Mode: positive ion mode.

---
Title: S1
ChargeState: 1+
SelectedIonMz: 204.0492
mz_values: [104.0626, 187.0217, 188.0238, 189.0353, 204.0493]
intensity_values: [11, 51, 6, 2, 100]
assignment: [null, "C8H8FO2S+", null, null, "C8H11FNO2S+ precursor"]
Interpretation: Ion formula C8H11FNO2S+; adduct and structure open. Likely class: Benzene and substituted derivatives. Observed at 119 s.

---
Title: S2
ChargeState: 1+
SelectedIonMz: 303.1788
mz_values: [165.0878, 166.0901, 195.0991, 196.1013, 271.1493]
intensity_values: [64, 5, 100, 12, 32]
assignment: [null, null, "C9H13N3O2+•", null, "C10H19N6O3+"]
Interpretation: Ion formula C11H23N6O4+; adduct and structure open. Observed at 165 s.

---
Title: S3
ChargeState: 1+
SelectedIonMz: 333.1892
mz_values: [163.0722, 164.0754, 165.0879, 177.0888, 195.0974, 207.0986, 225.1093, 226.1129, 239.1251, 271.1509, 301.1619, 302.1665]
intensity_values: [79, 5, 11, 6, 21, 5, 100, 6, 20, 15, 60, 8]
assignment: [null, null, null, "C7H9N6+", "C6H15N2O5+", "C7H15N2O5+", "C10H15N3O3+•", null, "C9H15N6O2+", "C10H19N6O3+", "C11H21N6O4+", null]
Interpretation: Likely formula C12H24N6O5 ([M+H]+, ion C12H25N6O5+). Observed at 179 s.
Structure candidates for C12H24N6O5 [M+H]+, most likely first: COCN(COC)c1nc(NCO)nc(N(COC)COC)n1 (0.47) | COCNc1nc(N(CO)COC)nc(N(COC)COC)n1 (0.30) | not listed (0.23)

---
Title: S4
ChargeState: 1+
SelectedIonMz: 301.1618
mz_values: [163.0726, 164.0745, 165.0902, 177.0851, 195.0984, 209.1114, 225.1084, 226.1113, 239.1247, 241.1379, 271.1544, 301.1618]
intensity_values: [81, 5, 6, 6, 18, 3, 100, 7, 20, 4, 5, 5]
assignment: ["C6H7N6+", null, null, null, "C7H11N6O+", null, "C8H13N6O2+", null, "C9H15N6O2+", null, null, "C11H21N6O4+ precursor"]
Interpretation: Likely formula C11H20N6O4 ([M+H]+, ion C11H21N6O4+). Observed at 180 s.
Structure candidates, most likely first: COCNc1nc(N(CO)COC)nc(N(CO)COC)n1 as [M+H-H2O]+ (0.18) | COCNc1nc(NC(C)=O)nc(N(COC)COC)n1 as [M+H]+ (0.07) | COCN(CO)c1nc(NCO)nc(N(COC)COC)n1 as [M+H-H2O]+ (0.06) | COCNc1nc(N(C)COC)nc(N(C=O)COC)n1 as [M+H]+ (0.04) | not listed (0.65)

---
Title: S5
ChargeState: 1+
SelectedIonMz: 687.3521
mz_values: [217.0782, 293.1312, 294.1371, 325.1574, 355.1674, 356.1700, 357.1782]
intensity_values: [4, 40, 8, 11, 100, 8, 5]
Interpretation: Likely formula C12H24N6O5 ([2M+Na]+, ion C24H48N12NaO10+). This ion alone may not settle the call. Observed at 180 s.

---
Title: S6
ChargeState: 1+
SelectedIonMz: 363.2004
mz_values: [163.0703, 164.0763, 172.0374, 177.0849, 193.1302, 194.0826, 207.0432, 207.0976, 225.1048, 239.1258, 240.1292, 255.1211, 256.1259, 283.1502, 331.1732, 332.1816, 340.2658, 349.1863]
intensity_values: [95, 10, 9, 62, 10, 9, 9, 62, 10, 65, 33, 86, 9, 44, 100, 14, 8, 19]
assignment: ["C5H11N2O4+", null, null, null, "C6H17N4O3+", null, null, "C7H15N2O5+", null, "C11H17N3O3+•", "C6H18N5O5+", "C11H17N3O4+•", null, "C11H19N6O3+", "C12H23N6O5+", "C12H24N6O5+•", null, null]
Interpretation: Likely formula C13H26N6O6 ([M+H]+, ion C13H27N6O6+). Likely class: Organonitrogen compounds. Observed at 183 s.
Structure candidates for C13H26N6O6 [M+H]+, most likely first: COCN(CO)c1nc(N(CO)COC)nc(N(COC)COC)n1 (0.46) | COCN(COC)c1nc(N(CO)CO)nc(N(COC)COC)n1 (0.08) | COCN(CO)c1nc(N(COC)COC)nc(N(CO)C(C)O)n1 (0.04) | not listed (0.42)

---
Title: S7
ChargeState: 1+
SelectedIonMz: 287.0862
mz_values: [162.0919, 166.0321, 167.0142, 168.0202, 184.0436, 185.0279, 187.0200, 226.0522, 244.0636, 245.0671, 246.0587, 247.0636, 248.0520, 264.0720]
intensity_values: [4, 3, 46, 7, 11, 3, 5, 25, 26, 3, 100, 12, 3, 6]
assignment: [null, null, "C8H4FO3+", null, null, null, "C11H7OS+", "C10H12NO3S+", null, null, "C10H13FNO3S+", null, null, null]
Interpretation: Ion formula C12H16FN2O3S+; adduct and structure open. This ion alone may not settle the call. Observed at 213 s.

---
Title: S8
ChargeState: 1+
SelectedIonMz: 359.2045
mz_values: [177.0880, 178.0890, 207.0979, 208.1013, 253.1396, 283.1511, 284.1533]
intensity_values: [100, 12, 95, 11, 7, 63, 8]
assignment: [null, null, "C7H15N2O5+", null, "C10H17N6O2+", "C11H19N6O3+", null]
Interpretation: Ion formula C14H27N6O5+; adduct and structure open. Likely class: Organonitrogen compounds. Observed at 236 s.
Structure candidates for C14H28N6O6 [M+H-H2O]+, most likely first: COCN(CO)c1nc(N(COC)COC)nc(N(COC)COC)n1 (0.30) | not listed (0.70)

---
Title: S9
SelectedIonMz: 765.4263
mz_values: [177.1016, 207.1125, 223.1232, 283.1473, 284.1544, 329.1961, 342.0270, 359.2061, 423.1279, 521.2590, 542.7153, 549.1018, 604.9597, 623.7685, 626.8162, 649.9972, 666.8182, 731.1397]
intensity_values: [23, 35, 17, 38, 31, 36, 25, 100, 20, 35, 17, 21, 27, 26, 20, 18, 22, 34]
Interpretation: Unassigned. Observed at 303 s.

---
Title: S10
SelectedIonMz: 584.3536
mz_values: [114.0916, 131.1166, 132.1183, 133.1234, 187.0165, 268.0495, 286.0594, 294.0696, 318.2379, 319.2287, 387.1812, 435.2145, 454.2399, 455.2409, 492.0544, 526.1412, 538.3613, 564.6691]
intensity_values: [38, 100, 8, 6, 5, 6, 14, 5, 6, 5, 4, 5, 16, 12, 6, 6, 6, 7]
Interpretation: No annotation. Observed at 355 s.

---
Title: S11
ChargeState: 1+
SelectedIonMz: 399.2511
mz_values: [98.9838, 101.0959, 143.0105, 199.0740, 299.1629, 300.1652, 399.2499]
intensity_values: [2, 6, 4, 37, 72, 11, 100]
assignment: ["H4O4P+", "C6H13O+", "C2H8O5P+", null, "C12H28O6P+", null, "C18H40O7P+ precursor"]
Interpretation: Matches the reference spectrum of Tri(butoxyethyl)phosphate. Formula C18H39O7P, ion [M+H]+, structure CCCCOCCOP(=O)(OCCOCCCC)OCCOCCCC. Could also be CCCCOC(C)OP(=O)(OC(C)OCCCC)OC(C)OCCCC. (Organic phosphoric acids and derivatives). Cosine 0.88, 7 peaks. Observed at 364 s.

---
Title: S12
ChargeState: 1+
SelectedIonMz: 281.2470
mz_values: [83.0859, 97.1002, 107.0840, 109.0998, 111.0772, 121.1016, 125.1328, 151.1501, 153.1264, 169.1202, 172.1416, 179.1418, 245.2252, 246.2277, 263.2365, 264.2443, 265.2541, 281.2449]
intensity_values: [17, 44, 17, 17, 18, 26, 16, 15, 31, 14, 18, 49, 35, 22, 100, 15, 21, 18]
assignment: ["C6H11+", "C7H13+", null, null, null, "C9H13+", "C9H17+", null, "C10H17O+", null, null, "C12H19O+", "C18H29+", null, "C18H31O+", null, null, "C18H33O2+ precursor"]
Interpretation: Ion formula C18H33O2+; adduct and structure open. Observed at 365 s.

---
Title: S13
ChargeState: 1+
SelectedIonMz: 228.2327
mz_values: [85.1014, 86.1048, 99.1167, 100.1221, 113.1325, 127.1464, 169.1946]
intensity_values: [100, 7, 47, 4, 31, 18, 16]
assignment: ["C6H13+", null, "C7H15+", null, "C8H17+", null, "C12H25+"]
Interpretation: Ion formula C14H30NO+; adduct and structure open. Observed at 392 s.

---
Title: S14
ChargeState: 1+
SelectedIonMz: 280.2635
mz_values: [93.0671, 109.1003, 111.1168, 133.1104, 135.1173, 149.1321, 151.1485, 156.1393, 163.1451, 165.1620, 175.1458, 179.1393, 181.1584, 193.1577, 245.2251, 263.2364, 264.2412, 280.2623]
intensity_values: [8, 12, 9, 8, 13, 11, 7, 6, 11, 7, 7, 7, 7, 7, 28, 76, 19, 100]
assignment: [null, "C8H13+", "C8H15+", null, "C10H15+", "C11H17+", "C11H19+", null, null, null, null, null, "C12H21O+", "C13H21O+", "C18H29+", "C18H31O+", null, "C18H34NO+ precursor"]
Interpretation: Ion formula C18H34NO+; adduct and structure open. Observed at 408 s.

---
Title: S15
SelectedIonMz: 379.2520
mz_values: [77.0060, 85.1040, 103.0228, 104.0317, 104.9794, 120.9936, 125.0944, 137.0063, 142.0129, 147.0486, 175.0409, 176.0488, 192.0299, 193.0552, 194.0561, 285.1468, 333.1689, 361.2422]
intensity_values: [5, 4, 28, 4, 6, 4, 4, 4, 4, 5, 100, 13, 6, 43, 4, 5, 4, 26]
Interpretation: No annotation. Observed at 408 s.

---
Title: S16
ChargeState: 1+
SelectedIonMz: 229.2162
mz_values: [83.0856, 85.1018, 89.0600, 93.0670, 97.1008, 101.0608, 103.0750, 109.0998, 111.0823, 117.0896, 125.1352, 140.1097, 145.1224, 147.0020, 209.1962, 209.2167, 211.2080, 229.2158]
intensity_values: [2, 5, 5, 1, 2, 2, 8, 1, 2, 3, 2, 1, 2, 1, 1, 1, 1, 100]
assignment: ["C6H11+", "C6H13+", null, null, "C7H13+", "C5H9O2+", "C5H11O2+", null, null, null, null, null, "C8H17O2+", null, null, null, null, "C14H29O2+ precursor"]
Interpretation: Ion formula C14H29O2+; adduct and structure open. Likely class: Fatty Acyls. Observed at 415 s.
Structure candidates for C14H28O2 [M+H]+, most likely first: Ethyl dodecanoate, CCCCCCCCCCCC(=O)OCC (0.16) | Methyl tridecanoate, CCCCCCCCCCCCC(=O)OC (0.06) | not listed (0.78)

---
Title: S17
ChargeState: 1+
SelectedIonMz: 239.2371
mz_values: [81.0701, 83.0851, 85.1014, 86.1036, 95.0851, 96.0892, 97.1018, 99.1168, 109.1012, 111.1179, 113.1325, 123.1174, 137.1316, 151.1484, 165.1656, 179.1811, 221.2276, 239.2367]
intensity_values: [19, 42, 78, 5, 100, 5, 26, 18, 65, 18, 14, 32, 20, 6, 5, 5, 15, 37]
assignment: ["C6H9+", "C6H11+", "C6H13+", null, "C7H11+", null, "C7H13+", "C7H15+", "C8H13+", null, "C8H17+", "C9H15+", "C10H17+", "C11H19+", null, null, "C16H29+", "C16H31O+ precursor"]
Interpretation: Ion formula C16H31O+; adduct and structure open. Likely class: Fatty Acyls. Observed at 452 s.

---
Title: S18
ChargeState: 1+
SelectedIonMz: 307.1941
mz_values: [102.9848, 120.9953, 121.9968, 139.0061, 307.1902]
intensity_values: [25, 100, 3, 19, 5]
assignment: ["C3H3O2S+", "C3H5O3S+", null, "C3H7O4S+", "C15H31O4S+ precursor"]
Interpretation: Likely formula C15H30O4S ([M+H]+, ion C15H31O4S+). Likely class: Sulfonyls. Observed at 452 s.

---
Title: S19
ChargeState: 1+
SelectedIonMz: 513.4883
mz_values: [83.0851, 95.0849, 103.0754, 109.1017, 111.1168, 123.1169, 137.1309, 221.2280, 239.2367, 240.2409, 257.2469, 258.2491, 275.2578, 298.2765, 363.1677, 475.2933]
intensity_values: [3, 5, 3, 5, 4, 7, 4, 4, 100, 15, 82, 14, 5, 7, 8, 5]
assignment: [null, "C7H11+", null, "C8H13+", null, "C9H15+", null, null, "C16H31O+", null, "C16H33O2+", null, "C16H35O3+", null, null, null]
Interpretation: Ion formula C32H65O4+; adduct and structure open. Observed at 454 s.

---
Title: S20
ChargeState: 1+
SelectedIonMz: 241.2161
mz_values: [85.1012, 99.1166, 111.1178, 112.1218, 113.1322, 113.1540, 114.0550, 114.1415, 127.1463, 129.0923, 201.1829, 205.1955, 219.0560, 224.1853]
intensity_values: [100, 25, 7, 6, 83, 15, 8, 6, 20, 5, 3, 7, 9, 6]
assignment: ["C6H13+", "C7H15+", "C8H15+", null, "C8H17+", null, null, null, null, null, null, "C15H25+", null, null]
Interpretation: Ion formula C15H29O2+; adduct and structure open. Observed at 467 s.

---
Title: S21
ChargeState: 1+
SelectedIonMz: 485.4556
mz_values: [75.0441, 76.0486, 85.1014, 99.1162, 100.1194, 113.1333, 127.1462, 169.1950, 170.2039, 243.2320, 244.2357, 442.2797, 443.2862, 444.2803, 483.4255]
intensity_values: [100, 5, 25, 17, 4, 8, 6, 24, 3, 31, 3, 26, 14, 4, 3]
assignment: ["C3H7O2+", null, "C6H13+", "C7H15+", null, "C8H17+", null, "C12H25+", null, "C15H31O2+", null, null, null, null, null]
Interpretation: Ion formula C30H61O4+; adduct and structure open. Observed at 471 s.
Structure candidates for C15H30O2 [2M+H]+, most likely first: Dodecyl propionate, CCCCCCCCCCCCOC(=O)CC (0.23) | 2,5,7,7-tetramethyloctyl propanoate, CCC(=O)OCC(C)CCC(C)CC(C)(C)C (0.06) | CCCCCC(CCCCC)COC(=O)CC (in silico) (0.03) | 2-butyloctyl propanoate, CCCCCCC(CCCC)COC(=O)CC (in silico) (0.03) | not listed (0.65)

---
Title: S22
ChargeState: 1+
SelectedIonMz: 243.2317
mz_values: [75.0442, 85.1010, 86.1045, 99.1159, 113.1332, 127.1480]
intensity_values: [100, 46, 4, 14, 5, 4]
assignment: ["C3H7O2+", "C6H13+", null, "C7H15+", "C8H17+", null]
Interpretation: Ion formula C15H31O2+; adduct and structure open. Observed at 472 s.
Structure candidates for C15H30O2 [M+H]+, most likely first: Dodecyl propionate, CCCCCCCCCCCCOC(=O)CC (0.29) | not listed (0.71)

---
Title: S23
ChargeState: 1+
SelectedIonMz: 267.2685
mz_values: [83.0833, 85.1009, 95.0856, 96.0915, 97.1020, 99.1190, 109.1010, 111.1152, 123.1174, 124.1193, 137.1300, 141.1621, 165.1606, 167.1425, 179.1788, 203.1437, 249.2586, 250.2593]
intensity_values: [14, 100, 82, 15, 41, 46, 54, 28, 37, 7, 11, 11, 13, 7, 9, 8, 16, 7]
assignment: [null, "C6H13+", "C7H11+", null, "C7H13+", null, "C8H13+", null, "C9H15+", null, null, null, null, "C11H19O+", "C13H23+", null, "C18H33+", null]
Interpretation: Ion formula C18H35O+; adduct and structure open. Observed at 486 s.

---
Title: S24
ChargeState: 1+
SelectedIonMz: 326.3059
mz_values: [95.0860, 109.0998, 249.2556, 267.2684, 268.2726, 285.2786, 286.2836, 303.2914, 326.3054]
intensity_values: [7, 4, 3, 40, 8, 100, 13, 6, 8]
assignment: ["C7H11+", null, null, "C18H35O+", null, "C18H37O2+", null, null, "C20H40NO2+ precursor"]
Interpretation: Ion formula C20H40NO2+; adduct and structure open. Observed at 486 s.

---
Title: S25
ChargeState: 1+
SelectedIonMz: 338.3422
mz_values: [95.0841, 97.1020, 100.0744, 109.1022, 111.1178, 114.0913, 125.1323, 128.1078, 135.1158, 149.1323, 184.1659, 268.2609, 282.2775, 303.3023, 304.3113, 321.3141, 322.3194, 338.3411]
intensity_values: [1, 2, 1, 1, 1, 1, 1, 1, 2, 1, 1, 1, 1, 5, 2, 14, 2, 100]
assignment: [null, "C7H13+", null, "C8H13+", "C8H15+", "C6H12NO+", "C9H17+", "C7H14NO+", "C10H15+", "C11H17+", null, null, "C18H36NO+", "C22H39+", null, "C22H41O+", null, "C22H44NO+ precursor"]
Interpretation: Ion formula C22H44NO+; adduct and structure open. Likely class: Fatty Acyls. Observed at 493 s.

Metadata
Organism: Homo sapiens
Instrument: maXis
Extract: methanol-water (4:1)
Material: saliva
Method: C18 reverse phase, ESI positive, maXis
Clinical group: healthy, caries free
Dentition stage: Mixed
Project: Children Saliva
